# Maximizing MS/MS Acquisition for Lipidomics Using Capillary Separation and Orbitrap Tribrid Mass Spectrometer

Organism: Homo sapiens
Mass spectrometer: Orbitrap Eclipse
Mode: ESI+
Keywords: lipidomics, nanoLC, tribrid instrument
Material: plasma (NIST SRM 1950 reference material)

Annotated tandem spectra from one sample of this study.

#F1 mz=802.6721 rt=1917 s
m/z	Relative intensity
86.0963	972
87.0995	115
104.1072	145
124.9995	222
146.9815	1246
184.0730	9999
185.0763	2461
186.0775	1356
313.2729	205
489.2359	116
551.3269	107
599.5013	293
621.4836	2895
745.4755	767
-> Unassigned.

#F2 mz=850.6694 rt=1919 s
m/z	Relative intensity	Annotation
75.0678	220
86.0961	888	C5H12N+
106.8590	200
125.0001	285
146.9811	577
184.0731	9999	C5H15NO4P+
185.0766	924
186.9279	203
208.7845	225
668.6313	1669	C45H82NO2+ (loss of C5H11O5P)
767.4536	285
792.6166	1108
-> C50H93NO7P+; most likely C50H92NO7P as [M+H]+. No structure assigned. Confidence 1.00.

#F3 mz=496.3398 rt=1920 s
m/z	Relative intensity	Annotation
81.0445	495
86.0964	1318	C5H12N+
104.1065	6498	C5H14NO+
105.1100	1961
184.0725	9999	C5H15NO4P+
185.0753	2234
441.2104	737
479.3314	808
-> Lipid: LPC 16:0 (C24H50NO7P, [M+H]+). Branching and the place of the chain on the backbone are not determined.

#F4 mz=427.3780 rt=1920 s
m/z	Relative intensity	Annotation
57.0697	1278	C4H9+
58.0733	208
69.0699	275
71.0853	2444	C5H11+
72.0887	478
81.0696	798	C6H9+
82.0732	256
93.0695	194
95.0852	363
97.0646	269
97.1011	311
111.1169	381
121.1007	1803	C9H13+
122.1042	1125
139.1114	4670	C9H15O+
140.1148	2453
149.0957	440	C10H13O+
150.1003	256
157.1217	429	C9H17O2+
158.1256	229
167.1062	285
168.1090	250
185.1168	8002	C10H17O3+
186.1201	4377
203.1272	9999	C10H19O4+
203.1494	304
204.1307	6327
273.7491	214
-> C26H51O4+; most likely C26H50O4 as [M+H]+. No structure assigned. Class: Fatty Acyls. Confidence 0.99.
Chance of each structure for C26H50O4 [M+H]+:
- bis (2ethylhexyl) sebacate, CCCCC(CC)COC(=O)CCCCCCCCC(=O)OCC(CC)CCCC 10%
- Dioctyl sebacate, CCCCCCCCOC(=O)CCCCCCCCC(=O)OCCCCCCCC 10%
- bis(6-methylheptyl) decanedioate, CC(C)CCCCCOC(=O)CCCCCCCCC(=O)OCCCCCC(C)C 3%
- not listed 77%

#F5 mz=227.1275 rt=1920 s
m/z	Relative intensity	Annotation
55.0177	1084	C3H3O+ (loss of C9H16O3)
55.0541	9999	C4H7+ (loss of C8H12O4)
57.0698	347
65.0871	169
69.0697	400
71.0856	252
73.0281	2459	C3H5O2+ (loss of C9H14O2)
78.0122	168
79.0539	370
81.0700	337
83.0852	4797	C6H11+ (loss of C6H8O4)
93.0697	352
95.0851	306
100.1116	687
109.1005	205
121.1006	364
215.9745	220
-> C12H19O4+; most likely C12H18O4 as [M+H]+. No structure assigned. Confidence 0.97.
Chance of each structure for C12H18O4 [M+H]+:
- 1,6-Bis(acryloyloxy)hexane, C=CC(=O)OCCCCCCOC(=O)C=C 48%
- (3-methyl-5-prop-2-enoyloxypentyl) prop-2-enoate, C=CC(=O)OCCC(C)CCOC(=O)C=C 7%
- 2-prop-2-enoyloxyhexyl prop-2-enoate, C=CC(=O)OCC(CCCC)OC(=O)C=C 4%
- 5-prop-2-enoyloxyhexyl prop-2-enoate, C=CC(=O)OCCCCC(C)OC(=O)C=C 4%
- not listed 37%

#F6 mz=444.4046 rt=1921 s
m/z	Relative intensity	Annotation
57.0700	627	C4H9+
71.0856	1369	C5H11+
81.0700	174
97.1011	112
111.1169	112
121.1011	758	C9H13+
139.1117	2029	C9H15O+
149.0961	150
157.1219	140
167.1071	140
185.1171	7323	C10H17O3+
203.1276	9999	C10H19O4+
221.0840	186
222.0853	104
239.0949	118
240.0951	191
315.2526	240
-> Ion formula C26H54NO4+; adduct and structure open. Class: Fatty Acyls. Confidence 1.00.

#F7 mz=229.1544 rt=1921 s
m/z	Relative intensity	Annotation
55.0542	1780	C4H7+ (loss of C7H14N2O3)
57.0699	873	C4H9+ (loss of C7H12N2O3)
67.0542	659	C5H7+ (loss of C6H14N2O3)
69.0698	2112	C5H9+ (loss of C6H12N2O3)
83.0854	612	C6H11+ (loss of C5H10N2O3)
88.0753	776	C4H10NO+ (loss of C7H11NO2)
95.0856	1352	C7H11+ (loss of C4H10N2O3)
100.0755	9999	C5H10NO+ (loss of C6H11NO2)
105.0332	819	C7H5O+ (loss of C4H16N2O2)
108.0441	1582	C6H6NO+ (loss of C5H15NO2)
109.1009	620	C8H13+ (loss of C3H8N2O3)
114.0909	1025	C6H12NO+ (loss of C5H9NO2)
115.0747	1094	C6H11O2+ (loss of C5H10N2O)
151.0390	589
171.1516	543
229.1539	1197	precursor
-> Best ion formula, uncertain: C11H21N2O3+. Confidence 0.81.

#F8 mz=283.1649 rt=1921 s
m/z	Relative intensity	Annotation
55.0176	1312	C3H3O+
57.0696	276
69.0695	161
71.0853	113
83.0852	166
88.0753	5039	C4H10NO+ (loss of C10H13NO3)
97.1009	114
142.0856	9999	C7H12NO2+ (loss of C7H11NO2)
-> Best ion formula, uncertain: C14H23N2O4+. Confidence 0.74.
